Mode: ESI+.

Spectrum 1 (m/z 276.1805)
5-25%:
69.0336 [C4H5O+],97.0648 [C6H9O+ loss of C7H17NO4],111.0438 [C6H7O2+ loss of C7H19NO3],153.1273 [C10H17O+ loss of C3H9NO4],155.0701,195.1382 [C12H19O2+ loss of CH7NO3],209.1175 [C12H17O3+ loss of CH9NO2]
25-100%:
99.0441 [C5H7O2+ loss of C8H19NO3],107.0491 [C7H7O+ loss of C6H19NO4],121.1012,135.1168 [C10H15+ loss of C3H11NO5],145.1014 [C11H13+ loss of C2H13NO5],163.1118 [C11H15O+ loss of C2H11NO4],173.0962 [C12H13O+ loss of CH13NO4],181.1224 [C11H17O2+ loss of C2H9NO3],191.1066 [C12H15O2+ loss of CH11NO3],227.1278 [C12H19O4+ loss of CH7NO],241.1434 [C13H21O4+ loss of H2O + NH3]
Annotation: Composition C13H26NO5+; not identified further. RT 914 s.

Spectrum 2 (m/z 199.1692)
5-25%:
55.0545 [C4H7+ loss of C8H16O2],67.0544 [C5H7+ loss of C7H16O2],79.0542 [C6H7+ loss of C6H16O2],81.0699 [C6H9+ loss of C6H14O2],83.0856 [C6H11+ loss of C6H12O2],93.0700 [C7H9+ loss of C5H14O2],97.1014 [C7H13+ loss of C5H10O2],107.0856 [C8H11+ loss of C4H12O2],145.1013,153.1276 [C10H17O+ loss of C2H6O],163.1482 [C12H19+ loss of 2 H2O],181.1224,199.1696 [C12H23O2+ precursor]
25-100%:
69.0700 [C5H9+ loss of C7H14O2],111.1169 [C8H15+ loss of C4H8O2],121.1012,135.1169 [C10H15+ loss of C2H8O2],163.1119
Annotation: Likely formula C12H22O2 ([M+H]+, ion C12H23O2+). RT 915 s.

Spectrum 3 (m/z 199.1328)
5-25%:
55.0546 [C4H7+ loss of C7H12O3],67.0544 [C5H7+ loss of C6H12O3],81.0699 [C6H9+ loss of C5H10O3],83.0855 [C6H11+ loss of C5H8O3],93.0700 [C7H9+ loss of C4H10O3],95.0856 [C7H11+ loss of C4H8O3],97.1012 [C7H13+ loss of C4H6O3],107.0856 [C8H11+ loss of C3H8O3],119.0856 [C9H11+ loss of C2H8O3],145.1012 [C11H13+ loss of 3 H2O],163.1481,181.1223 [C11H17O2+ loss of H2O],199.1329 [C11H19O3+ precursor]
25-100%:
69.0700 [C5H9+ loss of C6H10O3],111.1168 [C8H15+ loss of C3H4O3],121.1012,135.1168 [C10H15+ loss of CH2O2 + H2O],163.1118 [C11H15O+ loss of 2 H2O]
Annotation: Composition C11H19O3+; not identified further. RT 915 s.

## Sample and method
Listed for the study as a whole: Synechococcus, environmental samples
Instrument: Q Exactive HF
Preparation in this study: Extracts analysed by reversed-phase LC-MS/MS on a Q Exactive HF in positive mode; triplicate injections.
Method: positive mode LC-MS/MS, Q Exactive HF
Material: algae extract
Title: DOM Interlab-LCMS 2021 - Lab24
Keywords: InterLab Study, DOM
Accession: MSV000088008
